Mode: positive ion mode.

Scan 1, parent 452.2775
171.138 192 C10H19O2+
280.269 187
311.258 999 C19H35O3+
312.260 283
405.166 465
406.166 180
423.171 285
428.190 247
446.191 240
452.279 678 precursor
Result: [M+H]+ of LPE 16:1, C21H42NO7P (rule-based lipid annotation). The chain is known only by its carbons and double bonds. RT 5.4 min.

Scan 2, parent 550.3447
87.044 149 C4H7O2+
89.061 861 C4H9O2+
90.063 110
133.086 999 C6H13O3+
175.092 101
177.112 581 C8H17O4+
221.143 125
265.163 114 C12H25O6+
547.332 739
548.337 325
Result: C23H52NO13+; most likely C23H48O13 as [M+NH4]+. No structure assigned. Likely class: Organooxygen compounds. RT 2.8 min.
Structure candidates for C23H48O13 [M+NH4]+, most likely first: 0.06 OCCOCCOCCOCCOCCOCCOCCOCCOCCOCCOCCOCO (in silico); 0.05 OCCOCCOCCOCCOCCOCCOCCOCCOCCOCCOCC(O)CO (in silico); 0.89 none of these

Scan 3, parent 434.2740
119.085 193 C9H11+
121.101 318 C9H13+
133.065 150 C9H9O+
135.115 460
177.165 771
178.165 146
217.200 193
237.185 486 C15H25O2+
297.207 559 C17H29O4+
357.227 999 C19H33O6+ loss of C2H7NO2
Result: C21H40NO8+; most likely C21H36O8 as [M+NH4]+. No structure assigned. Likely class: Carboxylic acids and derivatives. RT 5.7 min.
Structure candidates for C21H36O8 [M+NH4]+, most likely first: 0.42 [7-acetyloxy-4,4-bis(3-acetyloxypropyl)heptyl] acetate, CC(=O)OCCCC(CCCOC(C)=O)(CCCOC(C)=O)CCCOC(C)=O; 0.10 [(2S,3S,4R)-2,3,4-triacetyloxytridecyl] acetate, CCCCCCCCCC(OC(C)=O)C(OC(C)=O)C(COC(C)=O)OC(C)=O; 0.04 (4,6,9-triacetyloxy-6,8,8-trimethyldecan-2-yl) acetate, CC(=O)OC(C)CC(CC(C)(CC(C)(C)C(C)OC(C)=O)OC(C)=O)OC(C)=O; 0.44 none of these

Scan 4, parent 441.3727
163.148 201 C12H19+
189.164 175 C14H21+
203.180 296
207.172 165
219.173 199 C15H23O+
221.190 242 C15H25O+
233.190 177 C16H25O+
423.362 561 C30H47O+ loss of H2O
424.363 251
441.373 999 precursor
Result: Composition C30H49O2+; not identified further. RT 6.6 min.

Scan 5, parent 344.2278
89.060 249 C4H9O2+ (piece *CCOCCO)
133.086 288 C6H13O3+ (piece *CCOCCOCCO)
177.112 151 C8H17O4+ (piece *CCOCCOCCOCCO)
221.140 41
327.201 999 C14H31O8+ loss of NH3
328.205 160
344.227 62 precursor
Result: Best structure, with high confidence: heptaethylene glycol, OCCOCCOCCOCCOCCOCCOCCO (C14H30O8, [M+NH4]+). RT 2.4 min.
Structure candidates for C14H30O8 [M+NH4]+, most likely first: 0.97 heptaethylene glycol, OCCOCCOCCOCCOCCOCCOCCO; 0.03 none of these

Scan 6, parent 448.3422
128.072 51
161.133 71 C12H17+
351.876 50
428.317 220
429.318 106
430.332 999 C27H44NO3+ loss of H2O
431.339 207 C27H45NO3+•
446.330 76
448.344 85 precursor
Result: Composition C27H46NO4+; not identified further. RT 3.9 min.

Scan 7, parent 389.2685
145.101 62 C11H13+
147.117 92 C11H15+
213.165 46
307.243 51 C23H31+ loss of CH6O4
325.252 377 C23H33O+ loss of CH2O2 + H2O
326.256 69
353.249 150 C24H33O2+ loss of 2 H2O
371.258 999 C24H35O3+ loss of H2O
372.261 213
389.271 95 precursor
Result: Composition C24H37O4+; not identified further. RT 5.1 min.

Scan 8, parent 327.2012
89.059 835 C4H9O2+
133.086 797 C6H13O3+
134.089 56
177.112 263 C8H17O4+
178.115 57
221.139 51 C10H21O5+
239.150 46
283.174 79 C12H27O7+ loss of C2H4O
327.201 999 precursor
Result: Composition C14H31O8+; not identified further. RT 2.3 min.

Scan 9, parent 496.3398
86.096 21 C5H12N+
104.106 140
125.000 25 C2H6O4P+
177.115 25
184.073 431 C5H15NO4P+
185.082 45 C12H11NO+•
258.112 29
419.177 21
436.405 21
496.339 999 precursor
Result: lysophosphatidylcholine; LPC 16:0; C24H50NO7P; [M+H]+. RT 5.8 min.

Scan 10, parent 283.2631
85.101 350 C6H13+
95.086 335 C7H11+
125.097 427 C8H13O+
135.116 485 C10H15+
149.133 357 C11H17+
153.131 259
163.146 263
247.241 600 C18H31+ loss of 2 H2O
265.252 999 C18H33O+ loss of H2O
266.257 438
Result: Composition C18H35O2+; not identified further. RT 6.5 min.

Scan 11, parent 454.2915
199.170 165
313.273 999 C19H37O3+
314.278 230
437.311 51
Result: [M+H]+ of LPE 16:0, C21H44NO7P (rule-based lipid annotation). RT 5.7 min.

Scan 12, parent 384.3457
90.932 123
115.855 99
135.117 145 C10H15+
155.132 101
282.273 112
322.336 101
337.181 101
338.340 999 C22H44NO+ loss of CH2O2
339.346 186
382.428 101
Result: Composition C23H46NO3+; not identified further. RT 7.7 min.

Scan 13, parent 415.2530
89.060 703 C4H9O2+ (piece *CCOCCO)
90.064 58
133.086 941 C6H13O3+ (piece *CCOCCOCCO)
134.089 89
177.112 624 C8H17O4+ (piece *CCOCCOCCOCCO)
221.139 113 C10H21O5+ (piece *CCOCCOCCOCCOCCO)
265.173 60
327.201 89 C14H31O8+ (piece *OCCOCCOCCOCCOCCOCCOCCO)
371.227 72 C16H35O9+ loss of C2H4O
415.253 999 precursor
Result: Nonaethylene glycol, C18H38O10, [M+H]+, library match (level 2). SMILES OCCOCCOCCOCCOCCOCCOCCOCCOCCO. RT 2.6 min.

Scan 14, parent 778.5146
90.064 61
133.086 193 C6H13O3+
171.138 999 C10H19O2+
172.140 68
761.494 115
778.518 936 precursor
Result: Composition C36H76NO16+; not identified further. Another ion of the same compound would help confirm this. RT 5.0 min.

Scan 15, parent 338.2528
171.137 999 C10H19O2+
172.138 104
321.226 102 C16H33O6+ loss of NH3
Result: Composition C16H36NO6+; not identified further. Another ion of the same compound would help confirm this. RT 4.8 min.

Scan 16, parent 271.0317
92.049 90 C6H6N+ (piece *c1ccc(N)cc1)
108.044 129 C6H6NO+
156.011 999 C6H6NO2S+ (piece *S(=O)(=O)c1ccc(N)cc1)
157.014 70
271.032 470 precursor
Result: Putatively sulfamethizole (C9H10N4O2S2, [M+H]+): Cc1nnc(NS(=O)(=O)c2ccc(N)cc2)s1. RT 2.5 min.

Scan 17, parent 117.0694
91.053 90 C7H7+ loss of C2H2
115.056 79
117.069 999 precursor
Result: Composition C9H9+; not identified further. RT 3.6 min.

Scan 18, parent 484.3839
85.101 146 C6H13+
89.059 373 C4H9O2+
133.086 418 C6H13O3+
177.113 313 C11H15NO+•
230.219 62
273.249 112
327.202 642 C14H31O8+
467.357 999 C24H51O8+ loss of NH3
468.363 238
484.386 695 precursor
Result: Composition C24H54NO8+; not identified further. Likely class: Organooxygen compounds. RT 5.9 min.

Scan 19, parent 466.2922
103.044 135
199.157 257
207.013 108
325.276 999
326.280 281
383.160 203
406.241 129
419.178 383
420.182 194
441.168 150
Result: Fragments are those of a lysophosphatidylethanolamine. Mass fits LPE 17:1, C22H44NO7P, as [M+H]+. RT 5.7 min.

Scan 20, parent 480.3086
133.084 65
216.060 66
308.295 79 C20H38NO+
339.291 999 C21H39O3+
340.292 256
419.250 62
462.298 260 C23H45NO6P+ loss of H2O
463.309 113
480.310 556 precursor
Result: Level 3: LPE 18:1 | C23H46NO7P | [M+H]+. RT 5.9 min.

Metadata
Organism: Homo sapiens
Instrument: maXis
Study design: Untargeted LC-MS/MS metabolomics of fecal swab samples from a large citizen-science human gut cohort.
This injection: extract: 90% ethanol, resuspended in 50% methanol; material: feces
Dataset: AmericanGut3K dataset
Keywords: Fecal
Repository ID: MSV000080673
